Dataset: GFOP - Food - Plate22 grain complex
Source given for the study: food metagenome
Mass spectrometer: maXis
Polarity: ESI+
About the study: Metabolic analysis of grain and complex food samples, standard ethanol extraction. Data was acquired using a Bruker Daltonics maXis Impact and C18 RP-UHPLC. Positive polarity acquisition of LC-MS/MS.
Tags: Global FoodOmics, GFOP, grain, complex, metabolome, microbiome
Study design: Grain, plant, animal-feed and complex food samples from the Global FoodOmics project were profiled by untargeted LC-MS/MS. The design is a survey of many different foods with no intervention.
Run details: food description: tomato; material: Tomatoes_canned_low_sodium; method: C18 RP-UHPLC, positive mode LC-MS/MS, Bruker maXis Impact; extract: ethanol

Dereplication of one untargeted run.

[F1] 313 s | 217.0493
115.0531 6% = C9H7+ | 118.0421 7% | 145.0279 4% | 146.0382 5% | 174.0306 31% = C10H6O3+• | 178.0273 5% | 202.0262 100% = C11H6O4+• | 203.0279 7% | 204.0295 6% | 217.0507 22% = C12H9O4+ precursor
ID: Bergapten, C12H8O4, [M+H]+, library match (level 2). SMILES COc1c2ccoc2cc2oc(=O)ccc12. (Phenylpropanoids and polyketides / Coumarins and derivatives)

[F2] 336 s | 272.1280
115.0539 31% = C9H7+ | 135.0441 59% = C8H7O2+ | 136.0473 5% | 143.0489 33% = C10H7O+ | 159.0443 10% = C10H7O2+ | 171.0446 31% = C11H7O2+ | 173.0599 9% = C11H9O2+ from *C=CC=Cc1ccc2c(c1)OCO2 | 201.0544 100% = C12H9O3+ from *C(=O)C=CC=Cc1ccc2c(c1)OCO2 | 202.0579 12% | 272.1280 12% = C16H18NO3+ precursor
ID: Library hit: Piperyline; C16H17NO3; [M+H]+; O=C(C=CC=Cc1ccc2c(c1)OCO2)N1CCCC1. Compound class: Organoheterocyclic compounds / Benzodioxoles.

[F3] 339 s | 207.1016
115.0541 100% = C9H7+ | 117.0697 30% = C9H9+ | 128.0620 20% = C10H8+• | 131.0493 19% = C9H7O+ | 132.0564 49% = C9H8O+• | 143.0479 20% | 146.0714 23% | 147.0800 77% = C10H11O+ | 175.0756 21% = C11H11O2+ | 207.1017 18% = C12H15O3+ precursor
ID: Ion formula C12H15O3+; adduct and structure open.

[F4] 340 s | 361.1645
147.0808 14% = C10H11O+ | 175.0743 21% = C11H11O2+ | 207.1015 100% = C12H15O3+ | 208.1034 7%
ID: Likely formula C20H24O6 ([M+H]+, ion C20H25O6+).
Structure candidates for C20H24O6 [M+H]+, most likely first: COc1cc(C2CC(C)c3cc(OC)c(O)c(OC)c32)cc(OC)c1O: 0.25 | COc1cc(C2CCCc3cc(OC)c(O)c(OC)c32)cc(OC)c1O (in silico): 0.10 | none of these: 0.65

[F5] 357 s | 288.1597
135.0439 100% = C8H7O2+ methylenedioxybenzyl or methoxybenzoyl | 136.0481 8% | 138.0911 28% = C8H12NO+ from *C=CC(=O)N1CCCCC1 | 288.1594 33% = C17H22NO3+ precursor
ID: Level 2: Piperanine | C17H21NO3 | [M+H]+ | O=C(C=CCCc1ccc2c(c1)OCO2)N1CCCCC1. (Benzodioxoles)

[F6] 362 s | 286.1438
115.0543 20% = C9H7+ | 135.0439 33% = C8H7O2+ | 143.0490 25% = C10H7O+ | 151.0991 4% | 159.0440 6% = C10H7O2+ | 171.0440 21% = C11H7O2+ | 173.0594 9% = C11H9O2+ from *C=CC=Cc1ccc2c(c1)OCO2 | 201.0545 100% = C12H9O3+ from *C(=O)C=CC=Cc1ccc2c(c1)OCO2 | 202.0578 10% | 286.1439 14% = C17H20NO3+ precursor
ID: Piperine, C17H19NO3, [M+H]+, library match (level 2). SMILES c1cc(C=CC=CC(=O)N2CCCCC2)cc2c1OCO2. Compound class: Alkaloids and derivatives.

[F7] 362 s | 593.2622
308.1257 100% = C17H19NNaO3+ | 309.1296 21% | 326.1356 15% = C17H21NNaO4+
ID: Ion formula C34H38N2NaO6+; adduct and structure open.

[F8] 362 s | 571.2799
201.0547 23% = C12H9O3+ | 286.1439 100% = C17H20NO3+ | 287.1472 21%
ID: Ion formula C34H39N2O6+; adduct and structure open. Likely class: Benzodioxoles.

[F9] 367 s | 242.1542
84.0813 21% = C5H10N+ | 95.0486 14% = C6H7O+ | 112.0757 100% = C6H10NO+ | 128.0620 65% = C10H8+• | 138.0911 52% = C8H12NO+ | 155.0600 18% | 164.1069 78% = C10H14NO+ | 178.1230 33% = C11H16NO+ | 179.1306 33% = C11H17NO+• | 242.1532 20% = C16H20NO+ precursor
ID: Ion formula C16H20NO+; adduct and structure open. Likely class: Piperidines.

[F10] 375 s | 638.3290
188.0898 10% | 220.0365 9% = C7H11NO5P+ | 286.0692 5% | 335.2581 100% = C21H35O3+ | 336.2615 24%
ID: Ion formula C29H53NO12P+; adduct and structure open. Likely class: Glycerophospholipids.

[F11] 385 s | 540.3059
86.0969 5% = C5H12N+ | 104.1069 5% = C5H14NO+ | 146.9814 100% = C2H5NaO4P+ | 240.0991 5% | 335.2580 67% = C21H35O3+ | 336.2617 15% | 357.2413 9% | 481.2326 59% = C23H39NaO7P+ | 482.2364 15% | 540.3065 19%
ID: Likely formula C26H48NO7P ([M+Na]+, ion C26H48NNaO7P+). Likely class: Glycerophospholipids.

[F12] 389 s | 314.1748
103.0544 25% = C8H7+ | 131.0489 100% = C9H7O+ | 132.0521 7% | 135.0441 6% = C8H7O2+ | 138.0912 20% = C8H12NO+ | 161.0599 27% = C10H9O2+ | 314.1751 10% = C19H24NO3+ precursor
ID: Ion formula C19H24NO3+; adduct and structure open. Likely class: Benzodioxoles.

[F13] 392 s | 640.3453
188.0913 10% = C8H14NO4+ | 220.0363 6% = C7H11NO5P+ | 334.1410 10% = C14H25NO6P+ | 337.2736 100% = C21H37O3+ | 338.2778 24%
ID: Ion formula C29H55NO12P+; adduct and structure open. Likely class: Glycerophospholipids.

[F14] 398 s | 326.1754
98.0606 54% = C5H8NO+ | 103.0540 24% = C8H7+ | 131.0490 100% = C9H7O+ | 132.0529 9% | 136.0756 4% = C8H10NO+ | 150.0910 37% = C9H12NO+ | 161.0598 27% = C10H9O2+ | 164.1069 5% = C10H14NO+ | 165.1150 51% = C10H15NO+• | 326.1755 12% = C20H24NO3+ precursor
ID: Ion formula C20H24NO3+; adduct and structure open. Likely class: Benzodioxoles.

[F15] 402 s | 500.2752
120.9662 32% | 164.0078 23% = C2H8NNaO4P+ | 195.0006 8% | 337.2751 100% | 338.2780 25% | 359.2585 10% | 457.2317 36% = C21H39NaO7P+ | 458.2358 12% | 473.2021 22% | 500.2748 8% = C23H44NNaO7P+ precursor
ID: Lipid LPE 18:2 (C23H44NO7P, [M+Na]+); chains and positions are not fixed.

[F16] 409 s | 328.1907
103.0539 23% = C8H7+ | 131.0489 100% = C9H7O+ | 132.0528 8% | 152.1061 5% = C9H14NO+ | 161.0595 26% = C10H9O2+ | 167.1306 7%
ID: Ion formula C20H26NO3+; adduct and structure open. Likely class: Benzodioxoles.

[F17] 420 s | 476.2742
120.9663 9% | 195.0012 18% | 313.2744 48% = C19H37O3+ | 314.2796 14% | 337.2776 4% | 415.2221 12% = C19H37NaO6P+ | 433.2321 100% = C19H39NaO7P+ | 434.2381 24% | 449.1950 6% | 476.2735 8% = C21H44NNaO7P+ precursor
ID: Level 3: C21H44NO7P | [M+Na]+ | LPE 16:0 or isomer. Class: lysophosphatidylethanolamine.

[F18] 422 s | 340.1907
103.0546 20% = C8H7+ | 112.0758 67% = C6H10NO+ | 131.0492 100% = C9H7O+ | 132.0522 9% | 138.0919 19% = C8H12NO+ | 161.0594 30% = C10H9O2+ | 164.1066 24% = C10H14NO+ | 178.1229 10% = C11H16NO+ | 179.1298 49% = C11H17NO+• | 340.1908 27% = C21H26NO3+ precursor
ID: Ion formula C21H26NO3+; adduct and structure open. Likely class: Benzodioxoles.

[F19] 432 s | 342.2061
86.0967 6% = C5H12N+ from *N1CCCCC1 | 112.0758 7% = C6H10NO+ from *C(=O)N1CCCCC1 | 131.0492 14% = C9H7O+ | 135.0437 100% = C8H7O2+ | 136.0469 7% | 138.0909 8% = C8H12NO+ from *C=CC(=O)N1CCCCC1 | 161.0598 9% = C10H9O2+ from *CC=Cc1ccc2c(c1)OCO2 | 199.1110 6% = C14H15O+ | 229.1225 10% = C15H17O2+ from *C=CCCCCC=Cc1ccc2c(c1)OCO2 | 342.2056 29% = C21H28NO3+ precursor
ID: [M+H]+, C21H27NO3, C1CCCCN1C(=O)C=CCCCCC=Cc1ccc2c(c1)OCO2, Pipernonaline [level 2]. Belongs to Benzodioxoles.

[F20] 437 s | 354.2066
98.0608 9% = C5H8NO+ | 107.0494 6% = C7H7O+ | 126.0908 5% = C7H12NO+ | 131.0485 28% = C9H7O+ | 135.0437 100% = C8H7O2+ | 136.0454 6% | 161.0619 11% | 354.2084 23% = C22H28NO3+ precursor
ID: Ion formula probably C22H28NO3+.

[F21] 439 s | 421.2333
141.0902 5% = C8H13O2+ | 146.9817 41% = C2H5NaO4P+ | 203.0468 9% | 221.0552 28% = C6H15NaO5P+ | 321.1444 73% = C12H27NaO6P+ | 322.1457 10% | 351.1902 4% = C14H33NaO6P+ | 419.1843 14% | 421.2335 100% = C18H39NaO7P+ precursor
ID: Likely formula C18H39O7P ([M+Na]+, ion C18H39NaO7P+). Likely class: Organic phosphoric acids and derivatives.
Structure candidates for C18H39O7P [M+Na]+, most likely first: Tri(butoxyethyl)phosphate, CCCCOCCOP(=O)(OCCOCCCC)OCCOCCCC: 0.17 | none of these: 0.83

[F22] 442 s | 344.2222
86.0969 4% = C5H12N+ from *N1CCCCC1 | 112.0757 11% = C6H10NO+ from *C(=O)N1CCCCC1 | 135.0439 100% = C8H7O2+ | 136.0470 8% | 222.1861 6% = C14H24NO+ from *C=CCCCCCCC(=O)N1CCCCC1 | 344.2221 28% = C21H30NO3+ precursor
ID: [M+H]+, C21H29NO3, O=C(CCCCCCC=Cc1ccc2c(c1)OCO2)N1CCCCC1, Piperolein B [level 2]. Compound class: Organoheterocyclic compounds > Benzodioxoles.

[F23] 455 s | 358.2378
131.0495 11% = C9H7O+ | 133.0633 5% | 135.0440 100% = C8H7O2+ | 136.0474 12% | 159.0451 4% | 161.0599 5% = C10H9O2+ | 358.2421 10%
ID: Ion formula C22H32NO3+; adduct and structure open. Likely class: Benzodioxoles.

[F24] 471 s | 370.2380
98.0955 8% = C6H12N+ | 112.0753 5% = C6H10NO+ | 131.0499 9% = C9H7O+ | 135.0440 100% = C8H7O2+ | 136.0477 9% | 138.0909 7% = C8H12NO+ | 161.0577 8% | 175.0745 5% = C11H11O2+ | 285.1496 4% = C18H21O3+ | 370.2362 48% = C23H32NO3+ precursor
ID: Ion formula C23H32NO3+; adduct and structure open. Likely class: Benzodioxoles.

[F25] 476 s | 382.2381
98.0605 8% = C5H8NO+ | 103.0554 5% | 131.0490 20% = C9H7O+ | 133.0629 5% | 135.0436 100% = C8H7O2+ | 136.0472 10% | 161.0601 11% = C10H9O2+ | 187.0751 6% = C12H11O2+ | 283.1651 6% | 382.2374 81% = C24H32NO3+ precursor
ID: Ion formula C24H32NO3+; adduct and structure open. Likely class: Benzodioxoles.

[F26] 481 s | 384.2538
123.0439 4% = C7H7O2+ | 131.0491 20% = C9H7O+ | 135.0440 100% = C8H7O2+ | 136.0473 9% | 149.0591 4% = C9H9O2+ | 161.0598 10% = C10H9O2+ | 187.0756 5% = C12H11O2+ | 384.2546 13% = C24H34NO3+ precursor
ID: [M+H]+ of guineensine (C24H33NO3); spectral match. CC(C)CNC(=O)C=CC=CCCCCCCC=Cc1ccc2c(c1)OCO2 Branching and double-bond position are not determined by this spectrum. Belongs to Organoheterocyclic compounds > Benzodioxoles.

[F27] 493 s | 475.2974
251.0472 83% = C12H12O4P+ | 252.0499 16% | 269.0607 5% | 307.1094 97% = C16H20O4P+ | 308.1103 21% | 309.1114 4% | 363.1728 100% = C20H28O4P+ | 364.1755 23% | 419.2324 6% = C24H36O4P+ | 420.2399 5%
ID: Likely formula C28H43O4P ([M+H]+, ion C28H44O4P+). Likely class: Organic phosphoric acids and derivatives.
Structure candidates for C28H43O4P [M+H]+, most likely first: bis(2,4-ditert-butylphenyl) hydrogen phosphate, CC(C)(C)c1ccc(OP(=O)(O)Oc2ccc(C(C)(C)C)cc2C(C)(C)C)c(C(C)(C)C)c1: 0.30 | bis(2,6-ditert-butylphenyl) hydrogen phosphate, CC(C)(C)c1cccc(C(C)(C)C)c1OP(=O)(O)Oc1c(C(C)(C)C)cccc1C(C)(C)C: 0.07 | CC(C)(C)CC(C)(C)c1ccc(OP(=O)(O)Oc2ccc(C(C)(C)CC(C)(C)C)cc2)cc1: 0.04 | bis(3,5-ditert-butylphenyl) hydrogen phosphate, CC(C)(C)c1cc(OP(=O)(O)Oc2cc(C(C)(C)C)cc(C(C)(C)C)c2)cc(C(C)(C)C)c1: 0.03 | none of these: 0.56

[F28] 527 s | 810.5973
146.9810 40% = C2H5NaO4P+ | 184.0732 100% | 185.0775 5% | 605.5485 8% | 627.5267 18% | 628.5393 6% | 751.5249 24% = C41H77NaO8P+ | 752.5327 8% | 810.6003 35% = C44H86NNaO8P+ precursor
ID: Ion formula C44H86NNaO8P+; adduct and structure open. Likely class: Glycerophospholipids.

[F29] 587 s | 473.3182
249.0670 20% = C13H14O3P+ | 305.1305 61% = C17H22O3P+ | 306.1348 12% | 361.1925 100% = C21H30O3P+ | 362.1969 25% | 417.2584 17% | 418.2558 10% | 473.3180 5% = C29H46O3P+ precursor
ID: Likely formula C29H45O3P ([M+H]+, ion C29H46O3P+). Likely class: Benzene and substituted derivatives.
Structure candidates for C29H45O3P [M+H]+, most likely first: CC(C)(C)c1ccc(OP(C)(=O)Oc2ccc(C(C)(C)C)cc2C(C)(C)C)c(C(C)(C)C)c1: 0.25 | bis(2,4-ditert-butylphenyl) methyl phosphite, COP(Oc1ccc(C(C)(C)C)cc1C(C)(C)C)Oc1ccc(C(C)(C)C)cc1C(C)(C)C: 0.14 | Cc1cc(C(C)(C)C)c(OP(O)Oc2ccc(C(C)(C)C)cc2C(C)(C)C)c(C(C)(C)C)c1: 0.11 | none of these: 0.50

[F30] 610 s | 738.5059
95.0853 4% = C7H11+ | 109.1012 6% = C8H13+ | 261.2219 4% = C18H29O+ | 304.2632 9% = C20H34NO+ | 335.2592 6% = C21H35O3+ | 597.4878 100% = C39H65O4+ | 598.4918 51% = C35H69NO4P+ | 599.4951 10%
ID: PE 36:5, C41H72NO8P, [M+H]+; phosphatidylethanolamine by its class-specific fragments.
